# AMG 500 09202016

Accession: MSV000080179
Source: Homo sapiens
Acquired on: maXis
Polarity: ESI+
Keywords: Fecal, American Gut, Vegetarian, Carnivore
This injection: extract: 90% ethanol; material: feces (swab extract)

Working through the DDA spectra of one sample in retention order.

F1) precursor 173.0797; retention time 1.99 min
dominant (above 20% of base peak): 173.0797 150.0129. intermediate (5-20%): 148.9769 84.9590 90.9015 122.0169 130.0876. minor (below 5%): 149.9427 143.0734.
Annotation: Unknown.

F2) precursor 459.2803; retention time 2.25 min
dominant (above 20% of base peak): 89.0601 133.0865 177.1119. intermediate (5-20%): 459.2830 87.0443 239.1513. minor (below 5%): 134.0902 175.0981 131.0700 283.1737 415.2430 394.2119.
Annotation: C20H42O11, [M+H]+: decaethylene glycol or an isomer (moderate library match). OCCOCCOCCOCCOCCOCCOCCOCCOCCOCCO. Class: Organic oxygen compounds > Organooxygen compounds.
Peak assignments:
  m/z 459.2830 C20H43O11+ (precursor)
  m/z 177.1119 C8H17O4+
  m/z 175.0981 C8H15O4+
  m/z 133.0865 C6H13O3+
  m/z 131.0700 C6H11O3+
  m/z 89.0601 C4H9O2+
  m/z 87.0443 C4H7O2+

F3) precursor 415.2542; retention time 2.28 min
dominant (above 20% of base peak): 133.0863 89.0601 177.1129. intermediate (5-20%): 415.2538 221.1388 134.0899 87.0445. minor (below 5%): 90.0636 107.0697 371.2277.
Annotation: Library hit: Nonaethylene glycol; C18H38O10; [M+H]+; OCCOCCOCCOCCOCCOCCOCCOCCOCCO. (Organooxygen compounds).
Peak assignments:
  m/z 415.2538 C18H39O10+ (precursor)
  m/z 371.2277 C16H35O9+
  m/z 221.1388 C10H21O5+ (piece *CCOCCOCCOCCOCCO)
  m/z 177.1129 C8H17O4+ (piece *CCOCCOCCOCCO)
  m/z 133.0863 C6H13O3+ (piece *CCOCCOCCO)
  m/z 107.0697 C4H11O3+ (piece *OCCOCCO)
  m/z 89.0601 C4H9O2+ (piece *CCOCCO)
  m/z 87.0445 C4H7O2+

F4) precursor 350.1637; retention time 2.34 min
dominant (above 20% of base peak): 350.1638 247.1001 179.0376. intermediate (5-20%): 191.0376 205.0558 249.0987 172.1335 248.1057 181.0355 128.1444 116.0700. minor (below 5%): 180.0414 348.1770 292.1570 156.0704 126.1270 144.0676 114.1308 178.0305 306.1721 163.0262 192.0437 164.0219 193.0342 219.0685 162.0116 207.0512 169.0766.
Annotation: Likely formula C18H24ClN3O2 ([M+H]+, ion C18H25ClN3O2+). Likely class: Quinolines and derivatives. Confidence 0.98.
Structure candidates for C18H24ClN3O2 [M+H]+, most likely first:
  CCN(CCCC(C)Nc1ccnc2cc(Cl)ccc12)CC(=O)O (in silico), p=22%
  none of these, p=78%
Peak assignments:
  m/z 350.1638 C18H25ClN3O2+ (precursor)
  m/z 292.1570 C16H23ClN3+
  m/z 247.1001 C14H16ClN2+
  m/z 191.0376 C10H8ClN2+
  m/z 179.0376 C9H8ClN2+
  m/z 172.1335 C9H18NO2+
  m/z 128.1444 C8H18N+

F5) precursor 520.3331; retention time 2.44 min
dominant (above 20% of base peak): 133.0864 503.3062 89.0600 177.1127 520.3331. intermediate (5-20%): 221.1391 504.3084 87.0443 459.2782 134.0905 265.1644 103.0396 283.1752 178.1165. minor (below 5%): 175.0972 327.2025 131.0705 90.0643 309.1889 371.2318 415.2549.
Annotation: Tentative: undecaethylene glycol (C22H46O12, [M+NH4]+), OCCOCCOCCOCCOCCOCCOCCOCCOCCOCCOCCO, or a close isomer.
Peak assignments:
  m/z 520.3331 C22H50NO12+ (precursor)
  m/z 503.3062 C22H47O12+
  m/z 221.1391 C10H21O5+
  m/z 177.1127 C8H17O4+
  m/z 175.0972 C8H15O4+
  m/z 133.0864 C6H13O3+
  m/z 131.0705 C6H11O3+
  m/z 89.0600 C4H9O2+
  m/z 87.0443 C4H7O2+

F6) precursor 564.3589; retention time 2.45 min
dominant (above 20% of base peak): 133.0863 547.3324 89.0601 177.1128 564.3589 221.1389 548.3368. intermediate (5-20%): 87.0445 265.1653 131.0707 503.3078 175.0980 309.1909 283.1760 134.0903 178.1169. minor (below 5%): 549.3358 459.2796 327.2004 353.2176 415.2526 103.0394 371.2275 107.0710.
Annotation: Tentative: dodecaethylene glycol (C24H50O13, [M+NH4]+), C(COCCOCCOCCOCCOCCO)OCCOCCOCCOCCOCCOCCO, or a close isomer. (Organic oxygen compounds > Organooxygen compounds).
Peak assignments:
  m/z 564.3589 C24H54NO13+ (precursor)
  m/z 547.3324 C24H51O13+
  m/z 309.1909 C14H29O7+
  m/z 265.1653 C12H25O6+
  m/z 221.1389 C10H21O5+
  m/z 177.1128 C8H17O4+
  m/z 175.0980 C8H15O4+
  m/z 133.0863 C6H13O3+
  m/z 131.0707 C6H11O3+
  m/z 89.0601 C4H9O2+
  m/z 87.0445 C4H7O2+

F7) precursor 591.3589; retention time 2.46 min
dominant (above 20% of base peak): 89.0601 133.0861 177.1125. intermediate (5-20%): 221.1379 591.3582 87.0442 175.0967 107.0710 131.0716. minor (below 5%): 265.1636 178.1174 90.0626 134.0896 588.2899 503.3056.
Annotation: [M+H]+ of HO-PEG13-OH (C26H54O14); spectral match. OCCOCCOCCOCCOCCOCCOCCOCCOCCOCCOCCOCCOCCO.
Peak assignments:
  m/z 591.3582 C26H55O14+ (precursor)
  m/z 221.1379 C10H21O5+ (piece *CCOCCOCCOCCOCCO)
  m/z 177.1125 C8H17O4+ (piece *CCOCCOCCOCCO)
  m/z 175.0967 C8H15O4+
  m/z 133.0861 C6H13O3+ (piece *CCOCCOCCO)
  m/z 131.0716 C6H11O3+
  m/z 89.0601 C4H9O2+ (piece *CCOCCO)
  m/z 87.0442 C4H7O2+

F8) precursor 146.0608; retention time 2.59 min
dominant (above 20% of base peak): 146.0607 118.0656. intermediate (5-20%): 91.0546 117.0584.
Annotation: Composition C9H8NO+; not identified further. Confidence 1.00.
Peak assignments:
  m/z 118.0656 C8H8N+
  m/z 117.0584 C8H7N+•
  m/z 91.0546 C7H7+

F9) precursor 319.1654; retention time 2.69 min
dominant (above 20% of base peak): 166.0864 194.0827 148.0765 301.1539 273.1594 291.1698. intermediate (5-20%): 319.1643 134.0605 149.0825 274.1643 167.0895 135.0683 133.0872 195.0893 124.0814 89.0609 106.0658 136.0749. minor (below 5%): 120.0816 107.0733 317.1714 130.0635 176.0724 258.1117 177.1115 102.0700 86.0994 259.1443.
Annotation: Likely formula C17H22N2O4 ([M+H]+, ion C17H23N2O4+). Confidence 0.94.
Peak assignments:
  m/z 319.1643 C17H23N2O4+ (precursor)
  m/z 301.1539 C17H21N2O3+
  m/z 291.1698 C16H23N2O3+
  m/z 273.1594 C16H21N2O2+
  m/z 194.0827 C10H12NO3+
  m/z 166.0864 C9H12NO2+
  m/z 148.0765 C9H10NO+
  m/z 134.0605 C8H8NO+
  m/z 120.0816 C8H10N+
  m/z 106.0658 C7H8N+

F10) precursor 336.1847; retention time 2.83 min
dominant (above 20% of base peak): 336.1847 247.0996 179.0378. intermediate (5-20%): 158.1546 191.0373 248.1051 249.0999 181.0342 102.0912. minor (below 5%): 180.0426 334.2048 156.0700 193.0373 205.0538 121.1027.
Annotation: Tentative: Hydroxychloroquine (C18H26ClN3O, [M+H]+), CCN(CCO)CCCC(C)Nc1ccnc2cc(Cl)ccc12, or a close isomer. Belongs to Organoheterocyclic compounds / Quinolines and derivatives.
Peak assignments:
  m/z 336.1847 C18H27ClN3O+ (precursor)
  m/z 247.0996 C14H16ClN2+
  m/z 205.0538 C11H10ClN2+
  m/z 191.0373 C10H8ClN2+
  m/z 179.0378 C9H8ClN2+
  m/z 158.1546 C9H20NO+
  m/z 102.0912 C5H12NO+

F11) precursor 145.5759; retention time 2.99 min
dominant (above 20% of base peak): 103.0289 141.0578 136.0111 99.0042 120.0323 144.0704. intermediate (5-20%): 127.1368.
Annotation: Unknown.

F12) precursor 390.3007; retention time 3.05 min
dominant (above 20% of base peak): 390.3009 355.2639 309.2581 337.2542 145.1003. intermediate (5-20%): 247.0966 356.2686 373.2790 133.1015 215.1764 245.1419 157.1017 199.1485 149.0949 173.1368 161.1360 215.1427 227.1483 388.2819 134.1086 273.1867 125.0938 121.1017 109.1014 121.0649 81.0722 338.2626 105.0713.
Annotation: Composition C24H40NO3+; not identified further. Confidence 0.96.
Peak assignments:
  m/z 390.3009 C24H40NO3+ (precursor)
  m/z 355.2639 C24H35O2+
  m/z 337.2542 C24H33O+
  m/z 309.2581 C23H33+
  m/z 273.1867 C18H25O2+
  m/z 245.1419 C15H19NO2+•
  m/z 215.1427 C15H19O+
  m/z 199.1485 C15H19+
  m/z 157.1017 C12H13+
  m/z 133.1015 C10H13+
  m/z 121.1017 C9H13+
  m/z 121.0649 C8H9O+
  m/z 109.1014 C8H13+

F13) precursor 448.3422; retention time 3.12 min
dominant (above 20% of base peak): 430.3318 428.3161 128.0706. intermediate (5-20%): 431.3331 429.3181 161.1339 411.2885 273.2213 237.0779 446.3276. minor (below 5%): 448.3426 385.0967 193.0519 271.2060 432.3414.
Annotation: Composition C27H46NO4+; not identified further. Likely class: Steroids and steroid derivatives. Confidence 1.00.
Peak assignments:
  m/z 448.3426 C27H46NO4+ (precursor)
  m/z 430.3318 C27H44NO3+
  m/z 273.2213 C19H29O+
  m/z 161.1339 C12H17+
  m/z 128.0706 C6H10NO2+

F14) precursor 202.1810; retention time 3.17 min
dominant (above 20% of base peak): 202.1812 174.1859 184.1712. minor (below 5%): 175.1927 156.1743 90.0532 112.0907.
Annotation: Likely formula C11H23NO2 ([M+H]+, ion C11H24NO2+). Confidence 0.96.
Structure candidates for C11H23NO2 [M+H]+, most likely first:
  CCCCCCCCN(C=O)CCO (in silico), p=18%
  none of these, p=82%
Peak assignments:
  m/z 202.1812 C11H24NO2+ (precursor)
  m/z 184.1712 C11H22NO+
  m/z 174.1859 C10H24NO+
  m/z 156.1743 C10H22N+

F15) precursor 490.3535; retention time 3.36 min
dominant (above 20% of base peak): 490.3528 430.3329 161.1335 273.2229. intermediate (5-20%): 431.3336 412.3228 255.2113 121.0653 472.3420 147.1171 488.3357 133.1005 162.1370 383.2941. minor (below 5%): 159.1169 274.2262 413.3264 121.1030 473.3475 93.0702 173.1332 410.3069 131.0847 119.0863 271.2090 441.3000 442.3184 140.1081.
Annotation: Likely formula C29H47NO5 ([M+H]+, ion C29H48NO5+). Confidence 0.92.
Structure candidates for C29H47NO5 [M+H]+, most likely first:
  CC(=O)OC1CC(CO)CNC12OC1CC3C4CCC5CC(O)CCC5(C)C4CCC3(C)C1C2C (in silico), p=15%
  CC(=O)OC1CCC2(C)C(CCC3C2CCC2(C)C3CC3OC4(NCC(CO)CC4O)C(C)C32)C1 (in silico), p=3%
  none of these, p=82%
Peak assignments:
  m/z 490.3528 C29H48NO5+ (precursor)
  m/z 472.3420 C29H46NO4+
  m/z 430.3329 C27H44NO3+
  m/z 412.3228 C27H42NO2+
  m/z 410.3069 C27H40NO2+
  m/z 383.2941 C26H39O2+
  m/z 273.2229 C19H29O+
  m/z 255.2113 C19H27+
  m/z 173.1332 C13H17+
  m/z 161.1335 C12H17+
  m/z 159.1169 C12H15+
  m/z 147.1171 C11H15+
  m/z 121.0653 C8H9O+
  m/z 119.0863 C9H11+
  m/z 93.0702 C7H9+

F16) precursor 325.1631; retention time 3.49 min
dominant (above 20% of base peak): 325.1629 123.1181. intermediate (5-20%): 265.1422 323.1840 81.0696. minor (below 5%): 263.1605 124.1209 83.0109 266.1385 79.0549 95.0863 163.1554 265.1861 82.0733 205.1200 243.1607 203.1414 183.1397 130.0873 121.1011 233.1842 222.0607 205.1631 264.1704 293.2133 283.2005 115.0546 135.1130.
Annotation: Likely formula C15H26O6 ([M+Na]+, ion C15H26NaO6+). Confidence 0.94.
Structure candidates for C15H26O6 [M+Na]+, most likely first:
  2,2-bis(acetyloxymethyl)heptyl acetate, CCCCCC(COC(C)=O)(COC(C)=O)COC(C)=O, p=8%
  (3,6-diacetyloxy-2,4-dimethylheptyl) acetate, CC(=O)OCC(C)C(OC(C)=O)C(C)CC(C)OC(C)=O, p=8%
  none of these, p=84%
Peak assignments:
  m/z 325.1629 C15H26NaO6+ (precursor)
  m/z 265.1422 C13H22NaO4+
  m/z 243.1607 C13H23O4+
  m/z 205.1200 C11H18NaO2+
  m/z 203.1414 C12H20NaO+
  m/z 123.1181 C9H15+
  m/z 121.1011 C9H13+
  m/z 95.0863 C7H11+
  m/z 83.0109 C2H4NaO2+
  m/z 81.0696 C6H9+
  m/z 79.0549 C6H7+

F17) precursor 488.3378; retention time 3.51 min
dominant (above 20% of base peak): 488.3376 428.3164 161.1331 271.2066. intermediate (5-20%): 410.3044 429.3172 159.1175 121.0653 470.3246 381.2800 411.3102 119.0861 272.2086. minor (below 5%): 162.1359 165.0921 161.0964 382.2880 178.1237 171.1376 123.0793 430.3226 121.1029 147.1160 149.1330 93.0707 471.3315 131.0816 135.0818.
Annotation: Likely formula C29H45NO5 ([M+H]+, ion C29H46NO5+). Confidence 0.95.
Peak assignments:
  m/z 488.3376 C29H46NO5+ (precursor)
  m/z 428.3164 C27H42NO3+
  m/z 381.2800 C26H37O2+
  m/z 271.2066 C19H27O+
  m/z 178.1237 C11H16NO+
  m/z 171.1376 C10H19O2+
  m/z 165.0921 C10H13O2+
  m/z 161.1331 C12H17+
  m/z 161.0964 C11H13O+
  m/z 159.1175 C12H15+
  m/z 149.1330 C11H17+
  m/z 135.0818 C9H11O+
  m/z 121.0653 C8H9O+
  m/z 119.0861 C9H11+
  m/z 93.0707 C7H9+

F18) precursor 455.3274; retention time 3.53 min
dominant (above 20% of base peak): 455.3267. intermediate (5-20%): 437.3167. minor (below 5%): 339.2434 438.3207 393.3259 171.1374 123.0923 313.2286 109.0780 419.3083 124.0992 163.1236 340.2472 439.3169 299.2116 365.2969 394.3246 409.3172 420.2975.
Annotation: Best ion formula, uncertain: C28H43N2O3+. Confidence 0.53.
Peak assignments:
  m/z 455.3267 C28H43N2O3+ (precursor)
  m/z 437.3167 C28H41N2O2+
  m/z 419.3083 C28H39N2O+
  m/z 393.3259 C27H41N2+
  m/z 339.2434 C22H31N2O+
  m/z 313.2286 C20H29N2O+
  m/z 163.1236 C10H15N2+
  m/z 123.0923 C7H11N2+

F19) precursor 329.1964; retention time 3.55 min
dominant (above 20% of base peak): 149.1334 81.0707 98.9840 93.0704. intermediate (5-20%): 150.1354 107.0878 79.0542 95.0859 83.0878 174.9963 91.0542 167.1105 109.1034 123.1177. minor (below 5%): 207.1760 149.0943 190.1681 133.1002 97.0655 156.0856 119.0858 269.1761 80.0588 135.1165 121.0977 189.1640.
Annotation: Likely formula C17H28O6 ([M+H]+, ion C17H29O6+). Confidence 0.91.
Peak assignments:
  m/z 207.1760 C14H23O+
  m/z 149.1334 C11H17+
  m/z 123.1177 C9H15+
  m/z 95.0859 C7H11+
  m/z 93.0704 C7H9+
  m/z 91.0542 C7H7+
  m/z 81.0707 C6H9+
  m/z 79.0542 C6H7+

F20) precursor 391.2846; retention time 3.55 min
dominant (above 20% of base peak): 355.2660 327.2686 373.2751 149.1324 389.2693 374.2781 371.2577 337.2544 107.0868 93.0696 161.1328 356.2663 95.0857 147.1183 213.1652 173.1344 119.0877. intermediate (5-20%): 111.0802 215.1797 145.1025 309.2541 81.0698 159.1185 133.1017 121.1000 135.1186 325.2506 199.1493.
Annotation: Likely formula C24H38O4 ([M+H]+, ion C24H39O4+). Likely class: Steroids and steroid derivatives. Confidence 0.94.
Structure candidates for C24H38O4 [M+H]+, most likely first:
  12-Ketolithocholic acid, CC(CCC(=O)O)C1CCC2C3CCC4CC(O)CCC4(C)C3CC(=O)C12C, p=20%
  3beta-Hydroxy-11-oxo-5beta-cholan-24-oic Acid, CC(CCC(=O)O)C1CCC2C3CCC4CC(O)CCC4(C)C3C(=O)CC12C, p=6%
  3a,7k-chenodeoxy-cholic-acid, CC(CCC(=O)O)C1CCC2C3C(=O)CC4CC(O)CCC4(C)C3CCC12C, p=6%
  7beta-Hydroxy-12-oxo-5beta-cholan-24-oic Acid, CC(CCC(=O)O)C1CCC2C3C(O)CC4CCCCC4(C)C3CC(=O)C12C, p=3%
  none of these, p=65%
Peak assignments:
  m/z 373.2751 C24H37O3+
  m/z 355.2660 C24H35O2+
  m/z 337.2544 C24H33O+
  m/z 327.2686 C23H35O+
  m/z 215.1797 C16H23+
  m/z 213.1652 C16H21+
  m/z 199.1493 C15H19+
  m/z 161.1328 C12H17+
  m/z 149.1324 C11H17+
  m/z 145.1025 C11H13+
  m/z 133.1017 C10H13+
  m/z 111.0802 C7H11O+
  m/z 107.0868 C8H11+
  m/z 95.0857 C7H11+
  m/z 93.0696 C7H9+
  m/z 81.0698 C6H9+

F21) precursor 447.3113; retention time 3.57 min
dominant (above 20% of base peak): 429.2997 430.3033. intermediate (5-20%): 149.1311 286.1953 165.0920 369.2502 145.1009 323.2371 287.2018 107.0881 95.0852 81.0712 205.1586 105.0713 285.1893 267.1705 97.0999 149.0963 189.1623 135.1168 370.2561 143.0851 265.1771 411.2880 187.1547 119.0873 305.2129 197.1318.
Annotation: Composition C27H43O5+; not identified further. Confidence 0.94.
Structure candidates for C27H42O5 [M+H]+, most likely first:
  CC1CCC2(OC1)OC1CC3C4CCC5CC(O)CCC5(C)C4C(=O)C(O)C3(C)C1C2C, p=19%
  CC(CCC(=O)O)C1CCC2(C)C3C(=O)CC4C(C)(C)C(O)CCC4(C)C3C(=O)CC12C, p=8%
  CC1CCC2(OC1)OC1CC3C4CC(=O)C5(O)CC(O)CCC5(C)C4CCC3(C)C1C2C, p=7%
  Leontogenin, CC1CCC2(OC1)OC1CC3C4C(CCC3(C)C1C2C)C1(C)CCC(O)CC1(O)C4C=O, p=7%
  none of these, p=59%
Peak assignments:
  m/z 429.2997 C27H41O4+
  m/z 305.2129 C19H29O3+
  m/z 287.2018 C19H27O2+
  m/z 286.1953 C19H26O2+•
  m/z 205.1586 C14H21O+
  m/z 165.0920 C10H13O2+
  m/z 149.0963 C10H13O+
  m/z 145.1009 C11H13+
  m/z 143.0851 C11H11+
  m/z 135.1168 C10H15+
  m/z 95.0852 C7H11+

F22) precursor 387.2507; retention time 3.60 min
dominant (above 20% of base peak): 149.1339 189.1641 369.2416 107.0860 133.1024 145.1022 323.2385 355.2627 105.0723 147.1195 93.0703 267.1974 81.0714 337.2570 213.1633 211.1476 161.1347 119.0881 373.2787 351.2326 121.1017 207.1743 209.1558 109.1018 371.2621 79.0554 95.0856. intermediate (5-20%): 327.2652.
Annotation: Composition C24H35O4+; not identified further. Likely class: Steroids and steroid derivatives. Confidence 0.99.
Peak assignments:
  m/z 369.2416 C24H33O3+
  m/z 351.2326 C24H31O2+
  m/z 323.2385 C23H31O+
  m/z 267.1974 C16H27O3+
  m/z 213.1633 C16H21+
  m/z 211.1476 C16H19+
  m/z 207.1743 C14H23O+
  m/z 189.1641 C14H21+
  m/z 149.1339 C11H17+
  m/z 145.1022 C11H13+
  m/z 133.1024 C10H13+
  m/z 121.1017 C9H13+
  m/z 109.1018 C8H13+
  m/z 107.0860 C8H11+
  m/z 95.0856 C7H11+
  m/z 93.0703 C7H9+
  m/z 79.0554 C6H7+
